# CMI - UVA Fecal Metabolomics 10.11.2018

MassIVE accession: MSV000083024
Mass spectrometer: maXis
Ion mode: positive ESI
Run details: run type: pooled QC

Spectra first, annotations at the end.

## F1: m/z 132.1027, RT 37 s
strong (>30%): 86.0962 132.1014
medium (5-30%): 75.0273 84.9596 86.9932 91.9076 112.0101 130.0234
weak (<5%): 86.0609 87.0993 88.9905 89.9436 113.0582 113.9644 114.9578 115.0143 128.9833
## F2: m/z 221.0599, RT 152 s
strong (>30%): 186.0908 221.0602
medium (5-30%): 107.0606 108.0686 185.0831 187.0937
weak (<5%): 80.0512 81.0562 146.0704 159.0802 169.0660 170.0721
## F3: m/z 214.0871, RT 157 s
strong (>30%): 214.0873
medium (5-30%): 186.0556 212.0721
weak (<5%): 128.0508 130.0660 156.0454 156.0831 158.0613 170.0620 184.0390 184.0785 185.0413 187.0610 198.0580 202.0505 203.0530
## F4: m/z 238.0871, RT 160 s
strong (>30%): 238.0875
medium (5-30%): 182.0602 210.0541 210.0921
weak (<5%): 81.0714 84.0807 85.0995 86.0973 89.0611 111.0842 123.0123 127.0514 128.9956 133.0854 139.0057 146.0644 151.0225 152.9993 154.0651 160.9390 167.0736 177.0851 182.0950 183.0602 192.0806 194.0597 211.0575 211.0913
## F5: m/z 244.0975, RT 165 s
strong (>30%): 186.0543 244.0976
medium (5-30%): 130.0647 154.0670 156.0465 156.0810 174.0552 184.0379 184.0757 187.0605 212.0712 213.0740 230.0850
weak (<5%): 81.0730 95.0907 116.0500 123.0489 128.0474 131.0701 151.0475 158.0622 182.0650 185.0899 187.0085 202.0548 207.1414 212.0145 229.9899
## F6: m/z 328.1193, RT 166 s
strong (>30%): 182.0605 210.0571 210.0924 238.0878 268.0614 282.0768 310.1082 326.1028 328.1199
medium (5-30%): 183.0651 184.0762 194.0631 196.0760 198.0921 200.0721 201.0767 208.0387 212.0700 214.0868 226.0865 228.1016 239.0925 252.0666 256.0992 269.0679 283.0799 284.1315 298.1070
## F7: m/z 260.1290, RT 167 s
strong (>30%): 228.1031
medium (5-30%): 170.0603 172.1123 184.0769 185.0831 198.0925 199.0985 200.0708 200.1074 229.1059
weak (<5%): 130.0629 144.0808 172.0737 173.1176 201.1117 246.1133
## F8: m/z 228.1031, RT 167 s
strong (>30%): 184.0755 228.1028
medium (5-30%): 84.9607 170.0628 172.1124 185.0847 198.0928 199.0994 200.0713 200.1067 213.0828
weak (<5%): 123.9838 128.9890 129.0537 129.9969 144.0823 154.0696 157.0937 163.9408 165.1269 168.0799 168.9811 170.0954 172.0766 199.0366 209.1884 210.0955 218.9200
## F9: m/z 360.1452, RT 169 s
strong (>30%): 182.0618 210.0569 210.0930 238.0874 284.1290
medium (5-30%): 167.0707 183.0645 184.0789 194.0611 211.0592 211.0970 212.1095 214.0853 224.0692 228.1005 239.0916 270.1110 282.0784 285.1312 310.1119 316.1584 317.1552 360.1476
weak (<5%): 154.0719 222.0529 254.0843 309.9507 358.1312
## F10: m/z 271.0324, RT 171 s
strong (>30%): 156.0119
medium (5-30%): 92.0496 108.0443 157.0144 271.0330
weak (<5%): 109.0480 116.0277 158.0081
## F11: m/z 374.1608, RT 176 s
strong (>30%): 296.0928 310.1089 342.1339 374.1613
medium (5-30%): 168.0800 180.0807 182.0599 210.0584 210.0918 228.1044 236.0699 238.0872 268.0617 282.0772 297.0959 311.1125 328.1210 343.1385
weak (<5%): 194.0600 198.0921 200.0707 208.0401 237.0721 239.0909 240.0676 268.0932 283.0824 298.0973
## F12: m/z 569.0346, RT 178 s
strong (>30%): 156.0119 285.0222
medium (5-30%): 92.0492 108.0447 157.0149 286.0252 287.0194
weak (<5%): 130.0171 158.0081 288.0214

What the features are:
F1 (132.1027): C6H14NO2+; most likely C6H13NO2 as [M+H]+. No structure assigned. Likely class: Carboxylic acids and derivatives.
Fragment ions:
86.0962 = C5H12N+ (CH2O2 lost)
132.1014 = precursor
Candidates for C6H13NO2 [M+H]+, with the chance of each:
Leucine, CC(C)CC(N)C(=O)O (11%)
Isoleucine, CCC(C)C(N)C(=O)O (4%)
3-aminopentan-3-yl formate, CCC(N)(CC)OC=O (3%)
not listed (82%)
F2 (221.0599): C10H10ClN4+; most likely C10H9ClN4 as [M+H]+. No structure assigned.
Fragment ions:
107.0606 = C6H7N2+ (C4H3ClN2 lost)
108.0686 = C6H8N2+•
185.0831 = C10H9N4+ (HCl lost)
186.0908 = C10H10N4+•
221.0602 = precursor
Candidates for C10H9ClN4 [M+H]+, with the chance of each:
4-N-(6-chloropyridazin-3-yl)benzene-1,4-diamine, Nc1ccc(Nc2ccc(Cl)nn2)cc1 (29%)
4-N-(5-chloropyrimidin-2-yl)benzene-1,4-diamine, Nc1ccc(Nc2ncc(Cl)cn2)cc1 (4%)
Nc1ccc(Nc2nccc(Cl)n2)cc1 (in silico) (3%)
not listed (64%)
F3 (214.0871): Composition C13H12NO2+; not identified further. Confidence 1.00.
Fragment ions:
128.0508 = C9H6N+ (C4H6O2 lost)
130.0660 = C9H8N+ (C4H4O2 lost)
156.0454 = C10H6NO+ (C3H6O lost)
158.0613 = C10H8NO+ (C3H4O lost)
184.0390 = C11H6NO2+ (C2H6 lost)
186.0556 = C11H8NO2+ (C2H4 lost)
214.0873 = precursor
F4 (238.0871): Composition C15H12NO2+; not identified further.
Fragment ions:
154.0651 = C11H8N+ (C4H4O2 lost)
182.0602 = C12H8NO+ (C3H4O lost)
192.0806 = C14H10N+ (CH2O2 lost)
194.0597 = C13H8NO+ (C2H4O lost)
210.0541 = C13H8NO2+ (C2H4 lost)
210.0921 = C14H12NO+ (CO lost)
238.0875 = precursor
F5 (244.0975): Composition C14H14NO3+; not identified further. Confidence 1.00.
Fragment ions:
130.0647 = C9H8N+ (C5H6O3 lost)
156.0810 = C11H10N+ (C3H4O3 lost)
174.0552 = C10H8NO2+ (C4H6O lost)
184.0757 = C12H10NO+ (C2H4O2 lost)
186.0543 = C11H8NO2+ (C3H6O lost)
212.0712 = C13H10NO2+ (CH4O lost)
244.0976 = precursor
F6 (328.1193): C18H18NO5+; most likely C18H17NO5 as [M+H]+. No structure assigned.
Fragment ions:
182.0605 = C12H8NO+ (C6H10O4 lost)
184.0762 = C12H10NO+ (C6H8O4 lost)
196.0760 = C13H10NO+ (C5H8O4 lost)
198.0921 = C13H12NO+ (C5H6O4 lost)
200.0721 = C12H10NO2+ (C6H8O3 lost)
201.0767 = C9H13O5+ (C9H5N lost)
210.0924 = C14H12NO+ (C4H6O4 lost)
212.0700 = C13H10NO2+ (C5H8O3 lost)
214.0868 = C13H12NO2+ (C5H6O3 lost)
226.0865 = C14H12NO2+ (C4H6O3 lost)
228.1016 = C14H14NO2+ (C4H4O3 lost)
238.0878 = C15H12NO2+ (C3H6O3 lost)
252.0666 = C15H10NO3+ (C3H8O2 lost)
256.0992 = C15H14NO3+ (C3H4O2 lost)
268.0614 = C15H10NO4+ (C3H8O lost)
269.0679 = C15H11NO4+•
282.0768 = C16H12NO4+ (C2H6O lost)
298.1070 = C17H16NO4+ (CH2O lost)
310.1082 = C18H16NO4+ (H2O lost)
328.1199 = precursor
F7 (260.1290): C15H18NO3+; most likely C15H17NO3 as [M+H]+. No structure assigned.
Fragment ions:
170.0603 = C11H8NO+ (C4H10O2 lost)
172.1123 = C12H14N+ (C3H4O3 lost)
184.0769 = C12H10NO+ (C3H8O2 lost)
198.0925 = C13H12NO+ (C2H6O2 lost)
200.0708 = C12H10NO2+ (C3H8O lost)
200.1074 = C13H14NO+ (C2H4O2 lost)
228.1031 = C14H14NO2+ (CH4O lost)
F8 (228.1031): Level 4: C14H14NO2+. Co-elutes with F7, which gives this ion as a fragment: possibly formed in the source.
Fragment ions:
168.0799 = C12H10N+ (C2H4O2 lost)
170.0954 = C12H12N+ (C2H2O2 lost)
172.0766 = C11H10NO+ (C3H4O lost)
172.1124 = C12H14N+ (C2O2 lost)
184.0755 = C12H10NO+ (C2H4O lost)
185.0847 = C12H11NO+•
198.0928 = C13H12NO+ (CH2O lost)
199.0994 = C13H13NO+•
200.0713 = C12H10NO2+ (C2H4 lost)
200.1067 = C13H14NO+ (CO lost)
228.1028 = precursor
F9 (360.1452): C19H22NO6+; most likely C19H21NO6 as [M+H]+. No structure assigned.
Fragment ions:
154.0719 = C4H12NO5+
167.0707 = C9H11O3+ (C10H11NO3 lost)
194.0611 = C13H8NO+ (C6H14O5 lost)
210.0569 = C13H8NO2+ (C6H14O4 lost)
210.0930 = C14H12NO+ (C5H10O5 lost)
214.0853 = C13H12NO2+ (C6H10O4 lost)
238.0874 = C15H12NO2+ (C4H10O4 lost)
282.0784 = C16H12NO4+ (C3H10O2 lost)
284.1290 = C17H18NO3+ (C2H4O3 lost)
360.1476 = precursor
F10 (271.0324): C9H10N4O2S2, seen as [M+H]+. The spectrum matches sulfamethizole, Cc1nnc(NS(=O)(=O)c2ccc(N)cc2)s1 (MSI level 2). Compound class: Benzenoids > Benzene and substituted derivatives.
Fragment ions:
92.0496 = C6H6N+ (piece *c1ccc(N)cc1)
108.0443 = C6H6NO+ (C3H5N3OS2 lost)
116.0277 = C3H6N3S+ (C6H5NO2S lost)
156.0119 = C6H6NO2S+ (piece *S(=O)(=O)c1ccc(N)cc1)
271.0330 = precursor
F11 (374.1608): C20H24NO6+; most likely C20H23NO6 as [M+H]+. No structure assigned. Confidence 0.90.
Fragment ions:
168.0800 = C12H10N+
180.0807 = C13H10N+ (C7H14O6 lost)
182.0599 = C12H8NO+ (C8H16O5 lost)
198.0921 = C13H12NO+ (C7H12O5 lost)
210.0918 = C14H12NO+ (C6H12O5 lost)
236.0699 = C12H12O5+•
238.0872 = C15H12NO2+ (C5H12O4 lost)
296.0928 = C17H14NO4+ (C3H10O2 lost)
310.1089 = C18H16NO4+ (C2H8O2 lost)
328.1210 = C18H18NO5+ (C2H6O lost)
342.1339 = C19H20NO5+ (CH4O lost)
374.1613 = precursor
F12 (569.0346): Composition C20H19Cl2N8O4S2+; not identified further. Likely class: Benzene and substituted derivatives. Confidence 1.00.
Fragment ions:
92.0492 = C6H6N+
108.0447 = C6H6NO+
130.0171 = C4H5ClN3+
